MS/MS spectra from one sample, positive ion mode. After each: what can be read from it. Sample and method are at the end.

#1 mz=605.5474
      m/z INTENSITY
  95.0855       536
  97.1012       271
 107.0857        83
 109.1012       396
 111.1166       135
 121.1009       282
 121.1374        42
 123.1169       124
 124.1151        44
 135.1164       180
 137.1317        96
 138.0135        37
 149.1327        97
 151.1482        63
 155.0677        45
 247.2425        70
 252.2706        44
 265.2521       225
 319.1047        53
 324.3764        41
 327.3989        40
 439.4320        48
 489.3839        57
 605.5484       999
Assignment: Likely formula C39H74O5 ([M+H-H2O]+, ion C39H73O4+). Likely class: Glycerolipids. Retention time: 27.8 min.
Fragment ions: 95.0855 = C7H11+; 97.1012 = C7H13+; 107.0857 = C8H11+; 109.1012 = C8H13+; 111.1166 = C8H15+; 121.1009 = C9H13+; 123.1169 = C9H15+; 135.1164 = C10H15+; 137.1317 = C10H17+; 149.1327 = C11H17+; 151.1482 = C11H19+; 247.2425 = C18H31+; 265.2521 = C18H33O+; 605.5484 = C39H73O4+ precursor

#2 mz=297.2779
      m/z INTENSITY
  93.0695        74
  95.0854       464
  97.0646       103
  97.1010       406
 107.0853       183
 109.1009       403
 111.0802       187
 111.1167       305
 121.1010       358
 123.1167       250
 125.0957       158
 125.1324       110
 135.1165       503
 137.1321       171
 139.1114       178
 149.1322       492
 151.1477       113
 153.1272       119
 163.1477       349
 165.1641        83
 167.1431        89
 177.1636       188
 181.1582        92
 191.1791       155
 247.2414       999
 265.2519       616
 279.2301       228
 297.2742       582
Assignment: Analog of FA 18:1 ethyl ester; mass difference -14.0157, -CH2. So [M+H]+ of C19H36O2. Probably one CH2 fewer (demethylated form or lower homolog); the site is not known. The formula is firmer than the structure. Retention time: 25.2 min.
Fragment ions: 93.0695 = C7H9+; 95.0854 = C7H11+; 97.0646 = C6H9O+; 97.1010 = C7H13+; 107.0853 = C8H11+ (C11H26O2 lost); 109.1009 = C8H13+ (C11H24O2 lost); 111.0802 = C7H11O+ (C12H26O lost); 111.1167 = C8H15+ (C11H22O2 lost); 121.1010 = C9H13+ (C10H24O2 lost); 123.1167 = C9H15+ (C10H22O2 lost); 125.0957 = C8H13O+ (C11H24O lost); 125.1324 = C9H17+ (C10H20O2 lost); 135.1165 = C10H15+ (C9H22O2 lost); 137.1321 = C10H17+ (C9H20O2 lost); 139.1114 = C9H15O+ (C10H22O lost); 149.1322 = C11H17+ (C8H20O2 lost); 151.1477 = C11H19+ (C8H18O2 lost); 153.1272 = C10H17O+ (C9H20O lost); 163.1477 = C12H19+ (C7H18O2 lost); 165.1641 = C12H21+ (C7H16O2 lost); 167.1431 = C11H19O+ (C8H18O lost); 181.1582 = C12H21O+ (C7H16O lost); 247.2414 = C18H31+ (CH6O2 lost); 265.2519 = C18H33O+ (CH4O lost)

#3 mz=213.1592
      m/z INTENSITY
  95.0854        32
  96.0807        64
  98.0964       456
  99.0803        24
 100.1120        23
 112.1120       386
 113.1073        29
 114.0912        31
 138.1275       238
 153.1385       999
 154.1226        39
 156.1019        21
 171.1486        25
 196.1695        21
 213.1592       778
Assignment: Likely formula C11H20N2O2 ([M+H]+, ion C11H21N2O2+). Retention time: 25.9 min.
Fragment ions: 96.0807 = C6H10N+ (C5H11NO2 lost); 98.0964 = C6H12N+ (C5H9NO2 lost); 112.1120 = C7H14N+ (C4H7NO2 lost); 138.1275 = C9H16N+ (C2H5NO2 lost); 153.1385 = C9H17N2+ (C2H4O2 lost); 213.1592 = C11H21N2O2+ precursor

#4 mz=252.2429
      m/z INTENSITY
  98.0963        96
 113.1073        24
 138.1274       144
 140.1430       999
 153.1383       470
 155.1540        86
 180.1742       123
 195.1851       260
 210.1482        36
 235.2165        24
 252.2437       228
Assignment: Likely formula C15H29N3 ([M+H]+, ion C15H30N3+). Retention time: 23.3 min.
Fragment ions: 98.0963 = C6H12N+ (C9H18N2 lost); 138.1274 = C9H16N+ (C6H14N2 lost); 140.1430 = C9H18N+ (C6H12N2 lost); 153.1383 = C9H17N2+ (C6H13N lost); 155.1540 = C9H19N2+ (C6H11N lost); 180.1742 = C12H22N+ (C3H8N2 lost); 195.1851 = C12H23N2+ (C3H7N lost); 252.2437 = C15H30N3+ precursor

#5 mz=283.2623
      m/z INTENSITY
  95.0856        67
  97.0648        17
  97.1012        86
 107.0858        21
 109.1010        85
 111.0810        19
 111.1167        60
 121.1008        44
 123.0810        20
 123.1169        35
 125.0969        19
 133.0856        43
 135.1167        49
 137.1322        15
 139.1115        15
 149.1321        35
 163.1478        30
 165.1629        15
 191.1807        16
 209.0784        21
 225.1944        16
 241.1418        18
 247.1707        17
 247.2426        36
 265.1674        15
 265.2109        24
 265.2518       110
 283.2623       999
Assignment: Likely formula C18H34O2 ([M+H]+, ion C18H35O2+). Retention time: 25.1 min.
Fragment ions: 95.0856 = C7H11+ (C11H24O2 lost); 97.0648 = C6H9O+ (C12H26O lost); 97.1012 = C7H13+ (C11H22O2 lost); 107.0858 = C8H11+ (C10H24O2 lost); 109.1010 = C8H13+ (C10H22O2 lost); 111.0810 = C7H11O+ (C11H24O lost); 111.1167 = C8H15+ (C10H20O2 lost); 121.1008 = C9H13+ (C9H22O2 lost); 123.0810 = C8H11O+ (C10H24O lost); 123.1169 = C9H15+ (C9H20O2 lost); 135.1167 = C10H15+ (C8H20O2 lost); 137.1322 = C10H17+ (C8H18O2 lost); 139.1115 = C9H15O+ (C9H20O lost); 149.1321 = C11H17+ (C7H18O2 lost); 165.1629 = C12H21+ (C6H14O2 lost); 247.2426 = C18H31+ (2 H2O lost); 265.2518 = C18H33O+ (H2O lost); 283.2623 = C18H35O2+ precursor

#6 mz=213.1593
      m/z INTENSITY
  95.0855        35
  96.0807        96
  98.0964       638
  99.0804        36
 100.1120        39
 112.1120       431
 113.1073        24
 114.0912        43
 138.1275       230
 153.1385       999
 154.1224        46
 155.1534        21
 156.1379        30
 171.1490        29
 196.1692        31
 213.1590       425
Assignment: Likely formula C11H20N2O2 ([M+H]+, ion C11H21N2O2+). Retention time: 23.6 min.
Fragment ions: 96.0807 = C6H10N+ (C5H11NO2 lost); 98.0964 = C6H12N+ (C5H9NO2 lost); 112.1120 = C7H14N+ (C4H7NO2 lost); 114.0912 = C6H12NO+ (C5H9NO lost); 138.1275 = C9H16N+ (C2H5NO2 lost); 153.1385 = C9H17N2+ (C2H4O2 lost); 154.1224 = C9H16NO+ (C2H5NO lost); 213.1590 = C11H21N2O2+ precursor

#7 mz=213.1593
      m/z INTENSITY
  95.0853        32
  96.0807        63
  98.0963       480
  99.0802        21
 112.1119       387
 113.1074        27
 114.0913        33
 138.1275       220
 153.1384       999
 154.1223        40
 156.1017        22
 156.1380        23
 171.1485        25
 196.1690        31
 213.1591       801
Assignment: Composition C11H21N2O2+; not identified further. Retention time: 26.9 min.
Fragment ions: 96.0807 = C6H10N+ (C5H11NO2 lost); 98.0963 = C6H12N+ (C5H9NO2 lost); 112.1119 = C7H14N+ (C4H7NO2 lost); 138.1275 = C9H16N+ (C2H5NO2 lost); 153.1384 = C9H17N2+ (C2H4O2 lost); 154.1223 = C9H16NO+ (C2H5NO lost); 213.1591 = C11H21N2O2+ precursor

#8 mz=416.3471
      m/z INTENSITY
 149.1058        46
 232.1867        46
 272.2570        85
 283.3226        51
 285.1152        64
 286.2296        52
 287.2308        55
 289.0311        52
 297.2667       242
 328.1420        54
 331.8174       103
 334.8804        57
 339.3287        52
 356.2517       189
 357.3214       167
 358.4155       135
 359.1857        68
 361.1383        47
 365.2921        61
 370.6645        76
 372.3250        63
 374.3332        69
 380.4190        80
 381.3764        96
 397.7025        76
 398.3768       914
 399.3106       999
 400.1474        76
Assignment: Unassigned. Retention time: 25.1 min.

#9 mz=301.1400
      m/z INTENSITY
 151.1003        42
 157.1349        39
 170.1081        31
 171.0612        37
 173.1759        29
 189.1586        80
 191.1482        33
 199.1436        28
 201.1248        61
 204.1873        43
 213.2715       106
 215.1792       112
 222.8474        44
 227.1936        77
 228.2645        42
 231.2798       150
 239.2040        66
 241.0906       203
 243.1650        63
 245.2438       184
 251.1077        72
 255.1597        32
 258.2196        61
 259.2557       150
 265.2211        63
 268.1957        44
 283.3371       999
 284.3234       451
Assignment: Unknown. Retention time: 24.4 min.

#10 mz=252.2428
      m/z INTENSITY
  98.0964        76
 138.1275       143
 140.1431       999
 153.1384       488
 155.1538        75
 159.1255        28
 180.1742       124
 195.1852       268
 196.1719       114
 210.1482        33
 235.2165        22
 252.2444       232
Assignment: Likely formula C15H29N3 ([M+H]+, ion C15H30N3+). Retention time: 24.2 min.
Fragment ions: 98.0964 = C6H12N+ (C9H18N2 lost); 138.1275 = C9H16N+ (C6H14N2 lost); 140.1431 = C9H18N+ (C6H12N2 lost); 153.1384 = C9H17N2+ (C6H13N lost); 155.1538 = C9H19N2+ (C6H11N lost); 180.1742 = C12H22N+ (C3H8N2 lost); 195.1852 = C12H23N2+ (C3H7N lost); 252.2444 = C15H30N3+ precursor

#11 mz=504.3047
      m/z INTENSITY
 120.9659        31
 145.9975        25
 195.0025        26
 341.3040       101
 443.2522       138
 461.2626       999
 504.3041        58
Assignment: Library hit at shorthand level: LPE 18:0 | C23H48NO7P | [M+Na]+. Branching and the place of the chain on the backbone are not determined. (lysophosphatidylethanolamine). Retention time: 26.0 min.
Fragment ions: 145.9975 = C2H6NNaO3P+; 195.0025 = C3H9NaO6P+; 341.3040 = C21H41O3+ (C2H7NNaO4P lost); 443.2522 = C21H41NaO6P+ (C2H7NO lost); 461.2626 = C21H43NaO7P+ (C2H5N lost); 504.3041 = C23H48NNaO7P+ precursor

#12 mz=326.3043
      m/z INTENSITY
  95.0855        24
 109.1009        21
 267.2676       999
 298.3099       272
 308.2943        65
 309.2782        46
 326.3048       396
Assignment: Likely formula C20H39NO2 ([M+H]+, ion C20H40NO2+). Retention time: 25.7 min.
Fragment ions: 267.2676 = C18H35O+ (C2H5NO lost); 298.3099 = C19H40NO+ (CO lost); 308.2943 = C20H38NO+ (H2O lost); 309.2782 = C20H37O2+ (NH3 lost); 326.3048 = C20H40NO2+ precursor
Structure candidates for C20H39NO2 [M+H]+, most likely first: N-(2-oxoethyl)octadecanamide, CCCCCCCCCCCCCCCCCC(=O)NCC=O, p=0.26; not listed, p=0.74

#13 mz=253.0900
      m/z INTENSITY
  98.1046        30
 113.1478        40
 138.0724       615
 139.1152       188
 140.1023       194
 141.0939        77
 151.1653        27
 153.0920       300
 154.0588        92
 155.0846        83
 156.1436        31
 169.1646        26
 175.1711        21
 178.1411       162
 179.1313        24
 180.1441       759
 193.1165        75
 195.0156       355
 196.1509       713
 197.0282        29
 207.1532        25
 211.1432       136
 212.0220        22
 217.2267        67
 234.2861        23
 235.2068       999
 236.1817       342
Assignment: Unknown. Retention time: 25.5 min.

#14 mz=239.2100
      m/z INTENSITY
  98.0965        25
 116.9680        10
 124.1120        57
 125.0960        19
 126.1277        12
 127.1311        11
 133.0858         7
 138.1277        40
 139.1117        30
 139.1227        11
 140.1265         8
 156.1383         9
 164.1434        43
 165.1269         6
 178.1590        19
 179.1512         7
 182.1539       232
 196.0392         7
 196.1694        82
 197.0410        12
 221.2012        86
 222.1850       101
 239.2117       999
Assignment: Composition C14H27N2O+; not identified further. Retention time: 26.3 min.
Fragment ions: 98.0965 = C6H12N+ (C8H15NO lost); 124.1120 = C8H14N+ (C6H13NO lost); 125.0960 = C8H13O+ (C6H14N2 lost); 126.1277 = C8H16N+ (C6H11NO lost); 138.1277 = C9H16N+ (C5H11NO lost); 139.1117 = C9H15O+ (C5H12N2 lost); 139.1227 = C8H15N2+ (C6H12O lost); 164.1434 = C11H18N+ (C3H9NO lost); 178.1590 = C12H20N+ (C2H7NO lost); 182.1539 = C11H20NO+ (C3H7N lost); 196.1694 = C12H22NO+ (C2H5N lost); 221.2012 = C14H25N2+ (H2O lost); 222.1850 = C14H24NO+ (NH3 lost); 239.2117 = C14H27N2O+ precursor

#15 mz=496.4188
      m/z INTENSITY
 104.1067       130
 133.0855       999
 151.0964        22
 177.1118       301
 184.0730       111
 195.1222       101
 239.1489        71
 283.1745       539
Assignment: Likely formula C26H54O7 ([M+NH4]+, ion C26H58NO7+). Likely class: Organooxygen compounds. Retention time: 24.3 min.
Fragment ions: 195.1222 = C8H19O5+; 239.1489 = C10H23O6+; 283.1745 = C12H27O7+
Structure candidates for C26H54O7 [M+NH4]+, most likely first: 3,6,9,12,15,18-Hexaoxadotriacontan-1-ol, CCCCCCCCCCCCCCOCCOCCOCCOCCOCCOCCO, p=0.43; CCCCCCCCCCCCC(C)OCCOCCOCCOCCOCCOCCO (in silico), p=0.07; not listed, p=0.50

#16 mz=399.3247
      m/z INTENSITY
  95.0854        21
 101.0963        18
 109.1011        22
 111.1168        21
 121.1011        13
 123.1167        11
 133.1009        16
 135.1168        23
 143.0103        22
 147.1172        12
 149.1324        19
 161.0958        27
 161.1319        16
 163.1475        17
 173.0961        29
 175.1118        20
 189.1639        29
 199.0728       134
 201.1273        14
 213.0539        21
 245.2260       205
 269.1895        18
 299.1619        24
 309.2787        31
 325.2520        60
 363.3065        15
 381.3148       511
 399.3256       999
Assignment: Composition C27H43O2+; not identified further. Likely class: Steroids and steroid derivatives. Retention time: 22.6 min.
Fragment ions: 95.0854 = C7H11+; 109.1011 = C8H13+; 111.1168 = C8H15+; 135.1168 = C10H15+; 161.0958 = C11H13O+; 173.0961 = C12H13O+; 189.1639 = C14H21+; 245.2260 = C18H29+ (C9H14O2 lost); 309.2787 = C20H37O2+ (C7H6 lost); 325.2520 = C23H33O+ (C4H10O lost); 381.3148 = C27H41O+ (H2O lost); 399.3256 = C27H43O2+ precursor

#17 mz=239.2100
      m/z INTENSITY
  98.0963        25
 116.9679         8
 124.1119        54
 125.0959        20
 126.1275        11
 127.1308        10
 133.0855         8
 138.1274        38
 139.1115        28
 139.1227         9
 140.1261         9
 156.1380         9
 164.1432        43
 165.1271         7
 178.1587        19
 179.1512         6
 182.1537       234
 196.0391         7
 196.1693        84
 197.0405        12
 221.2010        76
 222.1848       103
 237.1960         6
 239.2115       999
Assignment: Composition C14H27N2O+; not identified further. Retention time: 23.0 min.
Fragment ions: 98.0963 = C6H12N+ (C8H15NO lost); 124.1119 = C8H14N+ (C6H13NO lost); 125.0959 = C8H13O+ (C6H14N2 lost); 126.1275 = C8H16N+ (C6H11NO lost); 138.1274 = C9H16N+ (C5H11NO lost); 139.1115 = C9H15O+ (C5H12N2 lost); 164.1432 = C11H18N+ (C3H9NO lost); 178.1587 = C12H20N+ (C2H7NO lost); 182.1537 = C11H20NO+ (C3H7N lost); 196.1693 = C12H22NO+ (C2H5N lost); 221.2010 = C14H25N2+ (H2O lost); 222.1848 = C14H24NO+ (NH3 lost); 239.2115 = C14H27N2O+ precursor

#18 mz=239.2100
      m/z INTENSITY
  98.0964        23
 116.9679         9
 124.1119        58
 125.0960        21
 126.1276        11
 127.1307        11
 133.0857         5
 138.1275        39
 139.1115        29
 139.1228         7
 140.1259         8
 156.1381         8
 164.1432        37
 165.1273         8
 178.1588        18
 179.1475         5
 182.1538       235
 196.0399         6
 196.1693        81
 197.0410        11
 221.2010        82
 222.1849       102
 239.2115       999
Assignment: Composition C14H27N2O+; not identified further. Retention time: 27.3 min.
Fragment ions: 98.0964 = C6H12N+ (C8H15NO lost); 124.1119 = C8H14N+ (C6H13NO lost); 125.0960 = C8H13O+ (C6H14N2 lost); 126.1276 = C8H16N+ (C6H11NO lost); 138.1275 = C9H16N+ (C5H11NO lost); 139.1115 = C9H15O+ (C5H12N2 lost); 164.1432 = C11H18N+ (C3H9NO lost); 178.1588 = C12H20N+ (C2H7NO lost); 182.1538 = C11H20NO+ (C3H7N lost); 196.1693 = C12H22NO+ (C2H5N lost); 221.2010 = C14H25N2+ (H2O lost); 222.1849 = C14H24NO+ (NH3 lost); 239.2115 = C14H27N2O+ precursor

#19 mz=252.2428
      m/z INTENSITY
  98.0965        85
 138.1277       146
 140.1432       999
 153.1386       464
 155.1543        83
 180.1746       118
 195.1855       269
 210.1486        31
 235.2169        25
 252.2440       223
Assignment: Likely formula C15H29N3 ([M+H]+, ion C15H30N3+). Retention time: 26.4 min.
Fragment ions: 98.0965 = C6H12N+ (C9H18N2 lost); 138.1277 = C9H16N+ (C6H14N2 lost); 140.1432 = C9H18N+ (C6H12N2 lost); 153.1386 = C9H17N2+ (C6H13N lost); 155.1543 = C9H19N2+ (C6H11N lost); 180.1746 = C12H22N+ (C3H8N2 lost); 195.1855 = C12H23N2+ (C3H7N lost); 252.2440 = C15H30N3+ precursor

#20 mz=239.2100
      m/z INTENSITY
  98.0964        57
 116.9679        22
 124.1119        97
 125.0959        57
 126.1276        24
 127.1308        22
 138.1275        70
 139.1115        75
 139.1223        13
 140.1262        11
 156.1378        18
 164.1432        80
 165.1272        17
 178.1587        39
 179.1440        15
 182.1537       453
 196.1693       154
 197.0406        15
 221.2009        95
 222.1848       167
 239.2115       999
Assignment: Composition C14H27N2O+; not identified further. Retention time: 25.2 min.
Fragment ions: 98.0964 = C6H12N+ (C8H15NO lost); 124.1119 = C8H14N+ (C6H13NO lost); 125.0959 = C8H13O+ (C6H14N2 lost); 126.1276 = C8H16N+ (C6H11NO lost); 138.1275 = C9H16N+ (C5H11NO lost); 139.1115 = C9H15O+ (C5H12N2 lost); 164.1432 = C11H18N+ (C3H9NO lost); 178.1587 = C12H20N+ (C2H7NO lost); 182.1537 = C11H20NO+ (C3H7N lost); 196.1693 = C12H22NO+ (C2H5N lost); 221.2009 = C14H25N2+ (H2O lost); 222.1848 = C14H24NO+ (NH3 lost); 239.2115 = C14H27N2O+ precursor

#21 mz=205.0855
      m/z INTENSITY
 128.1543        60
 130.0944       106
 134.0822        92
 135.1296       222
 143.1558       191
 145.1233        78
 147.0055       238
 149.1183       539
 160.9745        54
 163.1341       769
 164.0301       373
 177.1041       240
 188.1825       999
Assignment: Unassigned. Retention time: 24.1 min.

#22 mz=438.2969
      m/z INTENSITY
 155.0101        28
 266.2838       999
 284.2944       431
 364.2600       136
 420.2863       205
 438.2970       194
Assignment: C21H44NO6P, seen as [M+H]+: LPE O-16:1. Belongs to ether lysophosphatidylethanolamine. Retention time: 23.0 min.
Fragment ions: 155.0101 = C3H8O5P+; 266.2838 = C18H36N+ (C3H9O6P lost); 284.2944 = C18H38NO+ (C3H7O5P lost); 364.2600 = C18H39NO4P+ (C3H6O2 lost); 420.2863 = C21H43NO5P+ (H2O lost); 438.2970 = C21H45NO6P+ precursor

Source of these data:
Organism or sample type: Homo sapiens
MS platform: LTQ Orbitrap Velos
Study design: Primary human airway epithelial cells were infected with icMERS-CoV or mock-infected and collected over a time course (0 to 48 h) for lipidomics. The design allows comparison of infected versus mock cells at matched time points.
Preparation in this study: MPLEx chloroform/methanol extraction; lipid (organic) phase analysed by LC-MS/MS on LTQ Orbitrap Velos, positive mode, HSS T3 column.
Time: 0 h
Treatment: icMERS-CoV infection
Material: primary human airway epithelial cells
Method: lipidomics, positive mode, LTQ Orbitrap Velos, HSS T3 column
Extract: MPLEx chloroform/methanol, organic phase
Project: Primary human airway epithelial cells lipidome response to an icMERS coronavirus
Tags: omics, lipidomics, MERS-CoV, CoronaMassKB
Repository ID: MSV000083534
